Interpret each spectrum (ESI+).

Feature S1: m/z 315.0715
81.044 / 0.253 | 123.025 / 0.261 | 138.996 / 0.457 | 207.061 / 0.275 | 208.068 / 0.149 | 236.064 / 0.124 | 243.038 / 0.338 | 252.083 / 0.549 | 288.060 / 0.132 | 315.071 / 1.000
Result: Nuarimol, C17H12ClFN2O, [M+H]+, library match (level 2). SMILES OC(c1ccc(F)cc1)(c1cncnc1)c1ccccc1Cl. Retention time: 3.1 min.
Annotated peaks: 81.044 = C4H5N2+; 123.025 = C7H4FO+; 138.996 = C7H4ClO+; 207.061 = C15H8F+; 208.068 = C15H9F+•; 243.038 = C15H9ClF+; 252.083 = C16H11FNO+; 288.060 = C16H12ClFNO+; 315.071 = precursor

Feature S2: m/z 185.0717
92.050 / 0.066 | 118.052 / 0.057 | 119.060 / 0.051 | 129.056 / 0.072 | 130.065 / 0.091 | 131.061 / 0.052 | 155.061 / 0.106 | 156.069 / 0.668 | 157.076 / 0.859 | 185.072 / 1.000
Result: [M+H]+ of Fuberidazole (C11H8N2O); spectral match. c1(-c2ccco2)nc2ccccc2[nH]1. Belongs to Benzimidazoles. Retention time: 2.0 min.
Annotated peaks: 92.050 = C6H6N+; 119.060 = C7H7N2+; 130.065 = C9H8N+; 131.061 = C8H7N2+; 155.061 = C10H7N2+; 156.069 = C10H8N2+•; 157.076 = C10H9N2+; 185.072 = precursor

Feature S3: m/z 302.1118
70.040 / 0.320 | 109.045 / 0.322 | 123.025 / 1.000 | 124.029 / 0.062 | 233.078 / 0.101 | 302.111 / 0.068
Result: flutriafol, C16H13F2N3O, [M+H]+, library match (level 2). SMILES OC(Cn1cncn1)(c1ccc(F)cc1)c1ccccc1F. Retention time: 3.1 min.
Annotated peaks: 109.045 = C7H6F+ fluorobenzyl; 123.025 = C7H4FO+; 233.078 = C14H11F2O+; 302.111 = precursor

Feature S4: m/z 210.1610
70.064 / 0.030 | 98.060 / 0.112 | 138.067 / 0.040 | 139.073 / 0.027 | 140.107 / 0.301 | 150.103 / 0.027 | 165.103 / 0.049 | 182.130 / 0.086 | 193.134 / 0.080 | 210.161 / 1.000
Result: Level 2: ethirimol | C11H19N3O | [M+H]+ | CCCCc1c(O)nc(=NCC)[nH]c1C. Compound class: Organoheterocyclic compounds / Diazines. Retention time: 2.0 min.
Annotated peaks: 98.060 = C5H8NO+; 138.067 = C6H8N3O+; 140.107 = C8H14NO+; 150.103 = C8H12N3+; 165.103 = C9H13N2O+; 182.130 = C9H16N3O+; 193.134 = C11H17N2O+; 210.161 = precursor

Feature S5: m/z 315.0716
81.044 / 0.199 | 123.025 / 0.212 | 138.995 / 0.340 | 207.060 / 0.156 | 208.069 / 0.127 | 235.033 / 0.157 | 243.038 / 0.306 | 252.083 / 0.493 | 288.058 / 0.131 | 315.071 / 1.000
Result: [M+H]+, C17H12ClFN2O, OC(c1ccc(F)cc1)(c1cncnc1)c1ccccc1Cl, Nuarimol [level 2]. Retention time: 2.9 min.
Annotated peaks: 81.044 = C4H5N2+; 123.025 = C7H4FO+; 138.995 = C7H4ClO+; 208.069 = C15H9F+•; 235.033 = C13H9ClFO+; 243.038 = C15H9ClF+; 252.083 = C16H11FNO+; 315.071 = precursor

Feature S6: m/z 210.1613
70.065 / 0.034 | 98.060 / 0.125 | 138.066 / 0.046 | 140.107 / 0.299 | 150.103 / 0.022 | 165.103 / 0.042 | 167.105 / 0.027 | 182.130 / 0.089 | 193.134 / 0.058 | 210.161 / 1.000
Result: Neutral formula C11H19N3O ([M+H]+); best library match ethirimol, SMILES CCCCc1c(O)nc(=NCC)[nH]c1C. Compound class: Organoheterocyclic compounds / Diazines. Retention time: 2.1 min.
Annotated peaks: 70.065 = C4H8N+; 98.060 = C5H8NO+; 138.066 = C6H8N3O+; 140.107 = C8H14NO+; 150.103 = C8H12N3+; 165.103 = C9H13N2O+; 182.130 = C9H16N3O+; 193.134 = C11H17N2O+; 210.161 = precursor

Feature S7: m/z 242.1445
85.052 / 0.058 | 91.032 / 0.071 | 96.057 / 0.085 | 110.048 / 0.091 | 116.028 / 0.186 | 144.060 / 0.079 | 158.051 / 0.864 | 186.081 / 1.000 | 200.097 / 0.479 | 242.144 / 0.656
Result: Not annotated. Retention time: 2.1 min.

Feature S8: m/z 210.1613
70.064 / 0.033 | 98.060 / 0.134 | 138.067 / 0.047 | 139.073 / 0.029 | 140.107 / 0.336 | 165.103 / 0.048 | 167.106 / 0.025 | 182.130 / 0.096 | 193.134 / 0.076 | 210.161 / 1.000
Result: C11H19N3O, seen as [M+H]+. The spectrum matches ethirimol, CCCCc1c(O)nc(=NCC)[nH]c1C (MSI level 2). Compound class: Diazines. Retention time: 2.2 min.
Annotated peaks: 70.064 = C4H8N+; 98.060 = C5H8NO+; 138.067 = C6H8N3O+; 140.107 = C8H14NO+; 165.103 = C9H13N2O+; 182.130 = C9H16N3O+; 193.134 = C11H17N2O+; 210.161 = precursor

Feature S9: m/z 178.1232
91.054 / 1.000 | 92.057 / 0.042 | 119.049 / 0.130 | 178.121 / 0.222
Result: Composition C11H16NO+; not identified further. Estimated probability 0.99. Retention time: 1.8 min.
Annotated peaks: 91.054 = C7H7+; 119.049 = C8H7O+; 178.121 = precursor
Ranked candidates for C11H16NO [M]+: (2-formylphenyl)methyl-trimethylazanium, C[N+](C)(C)Cc1ccccc1C=O (38%); (4-formylphenyl)methyl-trimethylazanium, C[N+](C)(C)Cc1ccc(C=O)cc1 (25%); trimethyl-(2-oxo-1-phenylethyl)azanium, C[N+](C)(C)C(C=O)c1ccccc1 (5%); trimethyl(phenacyl)azanium, C[N+](C)(C)CC(=O)c1ccccc1 (5%); none of these (27%)

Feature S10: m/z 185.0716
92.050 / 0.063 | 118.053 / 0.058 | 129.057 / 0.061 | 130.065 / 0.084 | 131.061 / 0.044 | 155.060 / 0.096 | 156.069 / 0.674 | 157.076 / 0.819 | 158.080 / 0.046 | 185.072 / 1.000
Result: [M+H]+ of Fuberidazole (C11H8N2O); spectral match. c1coc(-c2nc3ccccc3[nH]2)c1. (Benzimidazoles). Retention time: 2.0 min.
Annotated peaks: 92.050 = C6H6N+; 130.065 = C9H8N+; 131.061 = C8H7N2+; 155.060 = C10H7N2+; 156.069 = C10H8N2+•; 157.076 = C10H9N2+; 185.072 = precursor

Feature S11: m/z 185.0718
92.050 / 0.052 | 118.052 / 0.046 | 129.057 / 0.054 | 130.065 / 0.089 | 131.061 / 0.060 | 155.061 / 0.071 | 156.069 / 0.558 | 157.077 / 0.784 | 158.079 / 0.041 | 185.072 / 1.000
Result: [M+H]+, C11H8N2O, c1(-c2nc3ccccc3[nH]2)ccco1, Fuberidazole [level 2] A positional isomer or stereoisomer could give the same spectrum. Compound class: Organoheterocyclic compounds > Benzimidazoles. Retention time: 1.9 min.
Annotated peaks: 92.050 = C6H6N+; 130.065 = C9H8N+; 131.061 = C8H7N2+; 155.061 = C10H7N2+; 156.069 = C10H8N2+•; 157.077 = C10H9N2+; 185.072 = precursor

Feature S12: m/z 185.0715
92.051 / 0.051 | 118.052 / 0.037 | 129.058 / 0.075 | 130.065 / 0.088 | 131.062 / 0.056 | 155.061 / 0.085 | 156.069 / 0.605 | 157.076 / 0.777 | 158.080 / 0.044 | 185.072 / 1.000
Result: Level 2: Fuberidazole | C11H8N2O | [M+H]+ | c1coc(-c2nc3ccccc3[nH]2)c1 No standard was run, so an isomer is possible. Belongs to Organoheterocyclic compounds / Benzimidazoles. Retention time: 1.7 min.
Annotated peaks: 92.051 = C6H6N+; 130.065 = C9H8N+; 131.062 = C8H7N2+; 155.061 = C10H7N2+; 156.069 = C10H8N2+•; 157.076 = C10H9N2+; 185.072 = precursor

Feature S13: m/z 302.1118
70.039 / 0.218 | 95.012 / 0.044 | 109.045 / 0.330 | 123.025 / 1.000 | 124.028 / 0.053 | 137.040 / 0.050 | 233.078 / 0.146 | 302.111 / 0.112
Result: flutriafol, OC(Cn1cncn1)(c1ccc(F)cc1)c1ccccc1F; C16H13F2N3O, [M+H]+. No standard was run. Likely class: Benzene and substituted derivatives. Estimated probability 1.00. Retention time: 2.4 min.
Annotated peaks: 109.045 = C7H6F+ fluorobenzyl; 123.025 = C7H4FO+; 137.040 = C8H6FO+; 233.078 = C14H11F2O+; 302.111 = precursor
Ranked candidates for C16H13F2N3O [M+H]+: flutriafol, OC(Cn1cncn1)(c1ccc(F)cc1)c1ccccc1F (100%); none of these (0%)

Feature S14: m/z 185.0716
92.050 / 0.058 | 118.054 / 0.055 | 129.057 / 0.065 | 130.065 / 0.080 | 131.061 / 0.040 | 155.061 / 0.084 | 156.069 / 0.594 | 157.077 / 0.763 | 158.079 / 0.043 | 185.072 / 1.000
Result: C11H8N2O, seen as [M+H]+. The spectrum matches Fuberidazole, c1coc(-c2nc3ccccc3[nH]2)c1 (MSI level 2). Compound class: Organoheterocyclic compounds / Benzimidazoles. Retention time: 1.9 min.
Annotated peaks: 92.050 = C6H6N+; 130.065 = C9H8N+; 131.061 = C8H7N2+; 155.061 = C10H7N2+; 156.069 = C10H8N2+•; 157.077 = C10H9N2+; 185.072 = precursor

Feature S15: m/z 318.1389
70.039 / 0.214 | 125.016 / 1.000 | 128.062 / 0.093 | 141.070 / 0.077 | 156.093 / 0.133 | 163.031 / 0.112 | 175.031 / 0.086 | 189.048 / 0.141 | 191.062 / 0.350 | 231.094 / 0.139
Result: Tentative: Triticonazole (C17H20ClN3O, [M+H]+), c1ncnn1CC1(O)C(=Cc2ccc(Cl)cc2)CCC1(C)C, or a close isomer. (Benzenoids > Benzene and substituted derivatives). Retention time: 2.9 min.
Annotated peaks: 125.016 = C7H6Cl+; 141.070 = C11H9+; 156.093 = C12H12+•; 163.031 = C10H8Cl+; 175.031 = C11H8Cl+; 189.048 = C12H10Cl+; 191.062 = C12H12Cl+; 231.094 = C15H16Cl+

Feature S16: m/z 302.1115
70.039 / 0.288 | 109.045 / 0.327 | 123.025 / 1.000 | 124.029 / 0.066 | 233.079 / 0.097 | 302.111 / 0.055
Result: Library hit: flutriafol; C16H13F2N3O; [M+H]+; OC(Cn1cncn1)(c1ccc(F)cc1)c1ccccc1F. Retention time: 2.8 min.
Annotated peaks: 109.045 = C7H6F+ fluorobenzyl; 233.079 = C14H11F2O+; 302.111 = precursor

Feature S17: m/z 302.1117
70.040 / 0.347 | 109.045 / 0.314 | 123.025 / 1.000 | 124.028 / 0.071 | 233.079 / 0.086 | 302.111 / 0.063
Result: flutriafol, C16H13F2N3O, [M+H]+, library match (level 2). SMILES OC(Cn1cncn1)(c1ccc(F)cc1)c1ccccc1F. Retention time: 2.9 min.
Annotated peaks: 109.045 = C7H6F+ fluorobenzyl; 123.025 = C7H4FO+; 233.079 = C14H11F2O+; 302.111 = precursor

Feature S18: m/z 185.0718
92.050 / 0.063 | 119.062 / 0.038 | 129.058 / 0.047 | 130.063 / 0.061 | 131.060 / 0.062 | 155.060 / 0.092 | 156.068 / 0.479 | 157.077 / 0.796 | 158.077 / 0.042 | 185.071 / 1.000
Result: Neutral formula C11H8N2O ([M+H]+); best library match Fuberidazole, SMILES c1coc(-c2nc3ccccc3[nH]2)c1. Class: Organoheterocyclic compounds > Benzimidazoles. Retention time: 1.7 min.
Annotated peaks: 92.050 = C6H6N+; 119.062 = C7H7N2+; 131.060 = C8H7N2+; 155.060 = C10H7N2+; 156.068 = C10H8N2+•; 157.077 = C10H9N2+; 185.071 = precursor

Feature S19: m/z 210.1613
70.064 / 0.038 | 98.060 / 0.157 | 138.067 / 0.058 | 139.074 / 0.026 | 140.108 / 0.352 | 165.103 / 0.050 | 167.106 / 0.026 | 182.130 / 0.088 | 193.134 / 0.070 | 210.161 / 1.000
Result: Putatively ethirimol (C11H19N3O, [M+H]+): CCCCc1c(O)nc(=NCC)[nH]c1C. Class: Organoheterocyclic compounds / Diazines. Retention time: 2.2 min.
Annotated peaks: 70.064 = C4H8N+; 98.060 = C5H8NO+; 138.067 = C6H8N3O+; 140.108 = C8H14NO+; 165.103 = C9H13N2O+; 182.130 = C9H16N3O+; 193.134 = C11H17N2O+; 210.161 = precursor

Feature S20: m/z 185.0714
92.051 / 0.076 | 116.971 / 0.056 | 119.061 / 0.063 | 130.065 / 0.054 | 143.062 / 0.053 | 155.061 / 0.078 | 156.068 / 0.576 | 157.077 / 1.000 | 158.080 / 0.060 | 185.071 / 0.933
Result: Neutral formula C11H8N2O ([M+H]+); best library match Fuberidazole, SMILES c1coc(-c2nc3ccccc3[nH]2)c1. Compound class: Organoheterocyclic compounds > Benzimidazoles. Retention time: 1.7 min.
Annotated peaks: 119.061 = C7H7N2+; 130.065 = C9H8N+; 155.061 = C10H7N2+; 156.068 = C10H8N2+•; 157.077 = C10H9N2+; 185.071 = precursor

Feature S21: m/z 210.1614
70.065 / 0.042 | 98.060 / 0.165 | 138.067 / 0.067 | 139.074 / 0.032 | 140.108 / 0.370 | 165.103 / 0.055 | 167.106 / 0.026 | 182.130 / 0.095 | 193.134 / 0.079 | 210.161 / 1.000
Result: Putatively ethirimol (C11H19N3O, [M+H]+): CCCCc1c(O)nc(=NCC)[nH]c1C. Belongs to Organoheterocyclic compounds / Diazines. Retention time: 2.2 min.
Annotated peaks: 70.065 = C4H8N+; 98.060 = C5H8NO+; 138.067 = C6H8N3O+; 140.108 = C8H14NO+; 165.103 = C9H13N2O+; 182.130 = C9H16N3O+; 193.134 = C11H17N2O+; 210.161 = precursor

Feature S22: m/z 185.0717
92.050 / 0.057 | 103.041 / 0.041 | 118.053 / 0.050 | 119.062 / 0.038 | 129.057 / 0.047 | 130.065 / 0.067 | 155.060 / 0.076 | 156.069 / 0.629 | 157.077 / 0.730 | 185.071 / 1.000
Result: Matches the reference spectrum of Fuberidazole. Formula C11H8N2O, ion [M+H]+, structure c1coc(-c2nc3ccccc3[nH]2)c1. (Benzimidazoles). Retention time: 1.8 min.
Annotated peaks: 92.050 = C6H6N+; 130.065 = C9H8N+; 155.060 = C10H7N2+; 156.069 = C10H8N2+•; 157.077 = C10H9N2+; 185.071 = precursor

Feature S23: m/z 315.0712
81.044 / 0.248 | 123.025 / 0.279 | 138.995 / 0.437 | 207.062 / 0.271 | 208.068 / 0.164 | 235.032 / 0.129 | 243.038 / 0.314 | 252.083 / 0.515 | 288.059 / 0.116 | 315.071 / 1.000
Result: [M+H]+, C17H12ClFN2O, c1cc(C(O)(c2cncnc2)c2ccccc2Cl)ccc1F, Nuarimol [level 2]. Retention time: 3.0 min.
Annotated peaks: 81.044 = C4H5N2+; 123.025 = C7H4FO+; 138.995 = C7H4ClO+; 207.062 = C15H8F+; 208.068 = C15H9F+•; 243.038 = C15H9ClF+; 252.083 = C16H11FNO+; 288.059 = C16H12ClFNO+; 315.071 = precursor

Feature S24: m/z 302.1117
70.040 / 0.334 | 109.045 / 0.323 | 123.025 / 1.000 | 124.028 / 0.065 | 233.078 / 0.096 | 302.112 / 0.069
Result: Putatively flutriafol (C16H13F2N3O, [M+H]+): OC(Cn1cncn1)(c1ccc(F)cc1)c1ccccc1F. Retention time: 3.0 min.
Annotated peaks: 109.045 = C7H6F+ fluorobenzyl; 123.025 = C7H4FO+; 233.078 = C14H11F2O+; 302.112 = precursor

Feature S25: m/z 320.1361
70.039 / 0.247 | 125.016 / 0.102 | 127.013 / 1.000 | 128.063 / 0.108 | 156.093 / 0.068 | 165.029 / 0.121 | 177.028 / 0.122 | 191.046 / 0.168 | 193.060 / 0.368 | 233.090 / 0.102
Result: Unassigned. Retention time: 3.0 min.

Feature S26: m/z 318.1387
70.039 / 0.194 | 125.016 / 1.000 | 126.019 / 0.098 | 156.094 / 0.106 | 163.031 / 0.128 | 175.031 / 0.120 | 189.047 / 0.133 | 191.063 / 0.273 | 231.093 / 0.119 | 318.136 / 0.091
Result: [M+H]+ of C17H20ClN3O. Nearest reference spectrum Triticonazole, CC1(C)CCC(=Cc2ccc(Cl)cc2)C1(O)Cn1cncn1; the fit is partial, so an isomer is as likely. Compound class: Benzene and substituted derivatives. Retention time: 2.9 min.
Annotated peaks: 125.016 = C7H6Cl+; 156.094 = C12H12+•; 163.031 = C10H8Cl+; 175.031 = C11H8Cl+; 189.047 = C12H10Cl+; 191.063 = C12H12Cl+; 231.093 = C15H16Cl+; 318.136 = precursor

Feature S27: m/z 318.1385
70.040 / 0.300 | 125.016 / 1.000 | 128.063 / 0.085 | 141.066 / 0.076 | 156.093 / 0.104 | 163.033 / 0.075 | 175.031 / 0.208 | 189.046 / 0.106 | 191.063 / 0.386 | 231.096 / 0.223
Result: Level 3: C17H20ClN3O | [M+H]+ | Triticonazole or isomer | CC1(C)CCC(=Cc2ccc(Cl)cc2)C1(O)Cn1cncn1. Belongs to Benzene and substituted derivatives. Retention time: 2.8 min.
Annotated peaks: 125.016 = C7H6Cl+; 156.093 = C12H12+•; 175.031 = C11H8Cl+; 191.063 = C12H12Cl+

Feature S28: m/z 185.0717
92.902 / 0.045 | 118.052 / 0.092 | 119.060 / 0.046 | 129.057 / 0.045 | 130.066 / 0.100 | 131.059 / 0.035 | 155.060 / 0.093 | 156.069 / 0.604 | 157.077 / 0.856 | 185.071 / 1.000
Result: Fuberidazole, C11H8N2O, [M+H]+, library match (level 2). SMILES c1coc(-c2nc3ccccc3[nH]2)c1. Class: Organoheterocyclic compounds / Benzimidazoles. Retention time: 2.3 min.
Annotated peaks: 118.052 = C7H6N2+•; 119.060 = C7H7N2+; 130.066 = C9H8N+; 155.060 = C10H7N2+; 156.069 = C10H8N2+•; 157.077 = C10H9N2+; 185.071 = precursor

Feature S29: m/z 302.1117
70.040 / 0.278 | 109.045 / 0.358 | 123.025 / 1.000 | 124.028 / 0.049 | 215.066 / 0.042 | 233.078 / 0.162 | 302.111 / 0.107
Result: flutriafol, OC(Cn1cncn1)(c1ccc(F)cc1)c1ccccc1F; C16H13F2N3O, [M+H]+. No standard was run. Likely class: Benzene and substituted derivatives. Estimated probability 1.00. Retention time: 2.6 min.
Annotated peaks: 109.045 = C7H6F+ fluorobenzyl; 123.025 = C7H4FO+; 215.066 = C14H9F2+; 233.078 = C14H11F2O+; 302.111 = precursor
Ranked candidates for C16H13F2N3O [M+H]+: flutriafol, OC(Cn1cncn1)(c1ccc(F)cc1)c1ccccc1F (100%); none of these (0%)

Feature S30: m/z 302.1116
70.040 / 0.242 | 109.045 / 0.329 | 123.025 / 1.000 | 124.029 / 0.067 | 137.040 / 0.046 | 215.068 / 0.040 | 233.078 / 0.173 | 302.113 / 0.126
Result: Formula C16H13F2N3O, ion [M+H]+. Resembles flutriafol (OC(Cn1cncn1)(c1ccc(F)cc1)c1ccccc1F) but not peak for peak; possibly an isomer. Retention time: 2.6 min.
Annotated peaks: 109.045 = C7H6F+; 123.025 = C7H4FO+; 215.068 = C14H9F2+; 233.078 = C14H11F2O+; 302.113 = precursor

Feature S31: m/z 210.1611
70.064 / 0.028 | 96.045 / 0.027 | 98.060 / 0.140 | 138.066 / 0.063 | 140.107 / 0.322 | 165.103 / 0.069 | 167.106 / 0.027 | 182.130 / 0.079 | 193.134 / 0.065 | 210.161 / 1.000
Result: [M+H]+ of ethirimol (C11H19N3O); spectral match. c1(O)nc(=NCC)[nH]c(C)c1CCCC. (Organoheterocyclic compounds > Diazines). Retention time: 2.0 min.
Annotated peaks: 96.045 = C5H6NO+; 98.060 = C5H8NO+; 138.066 = C6H8N3O+; 140.107 = C8H14NO+; 165.103 = C9H13N2O+; 182.130 = C9H16N3O+; 193.134 = C11H17N2O+; 210.161 = precursor

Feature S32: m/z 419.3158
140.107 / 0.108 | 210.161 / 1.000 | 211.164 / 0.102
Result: Not annotated. Retention time: 2.3 min.

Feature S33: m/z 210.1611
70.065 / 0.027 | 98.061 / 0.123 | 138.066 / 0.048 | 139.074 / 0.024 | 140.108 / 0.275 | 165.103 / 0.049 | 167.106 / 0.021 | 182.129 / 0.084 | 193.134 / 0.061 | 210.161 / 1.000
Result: [M+H]+, C11H19N3O, CCCCc1c(O)nc(=NCC)[nH]c1C, ethirimol [level 2]. Class: Organoheterocyclic compounds > Diazines. Retention time: 2.1 min.
Annotated peaks: 70.065 = C4H8N+; 98.061 = C5H8NO+; 138.066 = C6H8N3O+; 140.108 = C8H14NO+; 165.103 = C9H13N2O+; 182.129 = C9H16N3O+; 193.134 = C11H17N2O+; 210.161 = precursor

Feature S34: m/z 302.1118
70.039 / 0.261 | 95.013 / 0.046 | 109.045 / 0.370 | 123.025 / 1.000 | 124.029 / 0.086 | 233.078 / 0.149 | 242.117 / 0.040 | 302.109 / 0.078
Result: Level 3: C16H13F2N3O | [M+H]+ | flutriafol or isomer | OC(Cn1cncn1)(c1ccc(F)cc1)c1ccccc1F. Retention time: 2.4 min.
Annotated peaks: 109.045 = C7H6F+; 123.025 = C7H4FO+; 233.078 = C14H11F2O+; 302.109 = precursor

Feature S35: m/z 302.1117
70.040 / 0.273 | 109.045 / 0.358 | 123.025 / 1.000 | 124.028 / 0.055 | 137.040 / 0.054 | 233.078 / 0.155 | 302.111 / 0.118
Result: flutriafol, OC(Cn1cncn1)(c1ccc(F)cc1)c1ccccc1F; C16H13F2N3O, [M+H]+. No standard was run. Likely class: Benzene and substituted derivatives. Estimated probability 1.00. Retention time: 2.7 min.
Annotated peaks: 109.045 = C7H6F+ fluorobenzyl; 123.025 = C7H4FO+; 233.078 = C14H11F2O+; 302.111 = precursor
Ranked candidates for C16H13F2N3O [M+H]+: flutriafol, OC(Cn1cncn1)(c1ccc(F)cc1)c1ccccc1F (100%); none of these (0%)

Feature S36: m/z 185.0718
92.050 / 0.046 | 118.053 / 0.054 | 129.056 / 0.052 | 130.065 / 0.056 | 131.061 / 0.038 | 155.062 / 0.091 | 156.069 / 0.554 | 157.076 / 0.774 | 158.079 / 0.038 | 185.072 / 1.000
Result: Fuberidazole, C11H8N2O, [M+H]+, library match (level 2). SMILES c1coc(-c2nc3ccccc3[nH]2)c1. Class: Organoheterocyclic compounds > Benzimidazoles. Retention time: 1.8 min.
Annotated peaks: 92.050 = C6H6N+; 130.065 = C9H8N+; 131.061 = C8H7N2+; 155.062 = C10H7N2+; 156.069 = C10H8N2+•; 157.076 = C10H9N2+; 185.072 = precursor

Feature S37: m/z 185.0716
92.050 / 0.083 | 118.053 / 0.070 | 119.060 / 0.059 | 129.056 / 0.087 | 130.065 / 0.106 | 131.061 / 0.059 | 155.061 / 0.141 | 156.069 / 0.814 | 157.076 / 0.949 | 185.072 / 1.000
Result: [M+H]+, C11H8N2O, c1coc(-c2nc3ccccc3[nH]2)c1, Fuberidazole [level 2]. Class: Benzimidazoles. Retention time: 2.1 min.
Annotated peaks: 92.050 = C6H6N+; 119.060 = C7H7N2+; 130.065 = C9H8N+; 131.061 = C8H7N2+; 155.061 = C10H7N2+; 156.069 = C10H8N2+•; 157.076 = C10H9N2+; 185.072 = precursor

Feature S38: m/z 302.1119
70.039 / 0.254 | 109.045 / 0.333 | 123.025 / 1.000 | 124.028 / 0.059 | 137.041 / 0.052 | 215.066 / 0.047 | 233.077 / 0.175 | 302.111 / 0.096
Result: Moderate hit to flutriafol, n1cncn1CC(O)(c1ccc(F)cc1)c1ccccc1F; C16H13F2N3O as [M+H]+. The formula is firmer than the structure. Retention time: 2.5 min.
Annotated peaks: 109.045 = C7H6F+; 123.025 = C7H4FO+; 137.041 = C8H6FO+; 233.077 = C12H9F2N3+•; 302.111 = precursor

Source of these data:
Instrument: maXis
Material: pesticide standard mix 6
Run type: standard
Method: LC-MS/MS, qTOF maXis II HD
Study: Pesticide standards on the qTOF Maxis II HD in positive and negative ionisation mode. Collected for the EU project 3D-Plant2Cells
